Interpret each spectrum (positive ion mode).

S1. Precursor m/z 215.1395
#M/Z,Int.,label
215.140,13,precursor
117.074,3,
116.071,100,C5H10NO2+ from *N1CCCC1C(=O)O
72.081,55,C4H10N+ valine immonium
70.066,13,C4H8N+ pyrrolinium (proline/pyrrolidine immonium)
55.055,3,C4H7+ (loss of C6H12N2O3)
What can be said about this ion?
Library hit: Valylproline; C10H18N2O3; [M+H]+; CC(C)C(N)C(=O)N1CCCC1C(=O)O. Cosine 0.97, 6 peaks. tR 0.4 min.

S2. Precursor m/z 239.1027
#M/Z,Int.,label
239.103,27,precursor
221.128,9,
221.093,11,
195.088,13,
193.097,33,C10H13N2O2+ (loss of CH2O2)
182.081,56,C9H12NO3+ (loss of C2H3NO)
178.061,8,
169.036,8,
167.093,8,
165.055,50,C9H9O3+ (loss of C2H6N2O)
155.082,12,
136.076,100,C8H10NO+ (loss of C3H5NO3)
127.087,8,
123.044,8,C7H7O2+ (loss of C4H8N2O2)
122.071,14,
110.071,16,
84.045,24,
70.065,42,
What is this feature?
C11H14N2O4, [M+H]+: Gly-Tyr or an isomer (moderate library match). c1cc(O)ccc1CC(NC(=O)CN)C(=O)O. Class: Carboxylic acids and derivatives. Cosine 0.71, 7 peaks. tR 0.4 min.

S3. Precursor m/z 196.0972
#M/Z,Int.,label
196.097,100,precursor
179.118,11,
179.082,10,
178.086,13,C10H12NO2+ (loss of H2O)
178.049,5,
177.103,9,
172.955,6,
152.071,8,C8H10NO2+ (loss of C2H4O)
151.039,5,C8H7O3+ (loss of C2H7N)
150.091,6,C9H12NO+ (loss of CH2O2)
150.055,4,C8H8NO2+ (loss of C2H6O)
136.076,6,C8H10NO+ (loss of C2H4O2)
101.060,58,C5H9O2+ (loss of C5H5NO)
96.045,92,C5H6NO+ (loss of C5H8O2)
83.049,15,C5H7O+ (loss of C5H7NO2)
70.066,8,C4H8N+ (loss of C6H6O3)
59.050,4,C3H7O+ (loss of C7H7NO2)
55.055,26,C4H7+ (loss of C6H7NO3)
What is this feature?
The ion is C10H14NO3+. tR 0.4 min.
Ranked candidates for C10H13NO3 [M+H]+: 5-(4-oxo-1-pyridinyl)pentanoic acid, O=C(O)CCCCn1ccc(=O)cc1 (0.13); O=C([O-])CCCC[n+]1cccc(O)c1 (in silico) (0.03); something else (0.84)

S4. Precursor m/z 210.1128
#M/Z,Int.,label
210.112,100,precursor
193.098,22,
192.102,15,C11H14NO2+ (loss of H2O)
192.066,21,
165.055,18,C9H9O3+ (loss of C2H7N)
164.071,17,C9H10NO2+ (loss of C2H6O)
150.092,26,C9H12NO+ (loss of C2H4O2)
147.092,10,
146.061,7,C9H8NO+ (loss of C2H8O2)
136.076,9,C8H10NO+ (loss of C3H6O2)
123.044,6,C7H7O2+ (loss of C4H9NO)
110.060,81,C6H8NO+ (loss of C5H8O2)
101.060,45,C5H9O2+ (loss of C6H7NO)
97.029,6,C5H5O2+ (loss of C6H11NO)
84.960,10,
83.049,12,C5H7O+ (loss of C6H9NO2)
70.066,54,C4H8N+ (loss of C7H8O3)
55.055,21,C4H7+ (loss of C7H9NO3)
What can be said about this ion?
Ion C11H16NO3+, likely [M+H]+ of C11H15NO3; structure open. tR 0.5 min.

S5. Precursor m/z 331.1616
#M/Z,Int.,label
331.159,12,precursor
245.131,5,
244.129,59,C10H18N3O4+ (loss of C3H5NO2)
214.098,4,
195.089,6,C8H11N4O2+ (loss of C5H12O4)
185.092,34,C8H13N2O3+ (loss of C5H10N2O3)
178.062,5,C8H8N3O2+ (loss of C5H15NO4)
167.094,10,C7H11N4O+ (loss of C6H12O5)
157.097,53,C7H13N2O2+ (loss of C6H10N2O4)
147.077,44,C5H11N2O3+ (loss of C8H12N2O3)
130.050,20,C5H8NO3+
122.072,5,C6H8N3+
110.072,11,C5H8N3+
101.071,5,C4H9N2O+
86.097,4,C5H12N+
84.045,17,C4H6NO+
70.066,100,C4H8N+
60.045,5,C2H6NO+
Annotation?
Ion C13H23N4O6+, likely [M+H]+ of C13H22N4O6; structure open. tR 0.5 min.
Ranked candidates for C13H22N4O6 [M+H]+: Ser-Pro-Gln, NC(=O)CCC(NC(=O)C1CCCN1C(=O)C(N)CO)C(=O)O (0.49); something else (0.51)

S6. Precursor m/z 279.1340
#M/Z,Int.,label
279.134,13,precursor
262.107,3,C14H16NO4+ (loss of NH3)
147.044,4,C9H7O2+ (loss of C5H12N2O2)
137.080,3,
136.076,96,C8H10NO+ tyrosine immonium
119.049,6,C8H7O+ (loss of C6H12N2O3)
117.074,2,
116.071,100,C5H10NO2+ from *N1CCCC1C(=O)O
114.055,4,C5H8NO2+ from *N1CCCC1C(=O)O
91.054,4,C7H7+ benzyl/tropylium
70.066,17,C4H8N+ pyrrolinium (proline/pyrrolidine immonium)
Annotation?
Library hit: tyrosyl-proline; C14H18N2O4; [M+H]+; NC(Cc1ccc(O)cc1)C(=O)N1CCCC1C(=O)O. (Carboxylic acids and derivatives). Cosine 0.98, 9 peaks. tR 0.6 min.

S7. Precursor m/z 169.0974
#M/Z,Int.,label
169.097,91,precursor
152.090,3,
152.071,10,C8H10NO2+ (loss of NH3)
152.009,7,
151.087,100,C8H11N2O+ (loss of H2O)
151.050,5,
150.092,4,
141.041,23,
137.071,8,C7H9N2O+ (loss of CH4O)
126.055,3,
126.030,10,
124.076,9,C7H10NO+ (loss of CH3NO)
123.092,5,C7H11N2+ (loss of CH2O2)
123.055,3,
123.044,3,
110.060,4,
109.076,39,C6H9N2+ (loss of C2H4O2)
70.066,13,C4H8N+ (loss of C4H5NO2)
What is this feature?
The ion is C8H13N2O2+. tR 0.4 min.

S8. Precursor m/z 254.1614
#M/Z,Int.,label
254.162,95,precursor
237.136,7,
220.109,2,
212.140,2,
208.097,3,
196.117,5,
195.113,100,C10H15N2O2+ (loss of CH5N3)
194.129,27,C10H16N3O+ (loss of CH4N2O)
167.118,12,C9H15N2O+ (loss of C2H5N3O)
166.134,3,
157.109,4,
151.124,3,
140.082,4,C6H10N3O+ (loss of C5H10N2O)
125.071,4,
112.087,3,
98.060,3,
70.066,10,C4H8N+ (loss of C7H12N4O2)
Which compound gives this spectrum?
The ion is C11H20N5O2+. Class: Carboxylic acids and derivatives. tR 0.4 min.

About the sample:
Organism: Homo sapiens
Instrument: Q Exactive
Material: saliva
Extract: 80% methanol
Time: 12:00 h
Dataset: SEED - Saliva Dataset
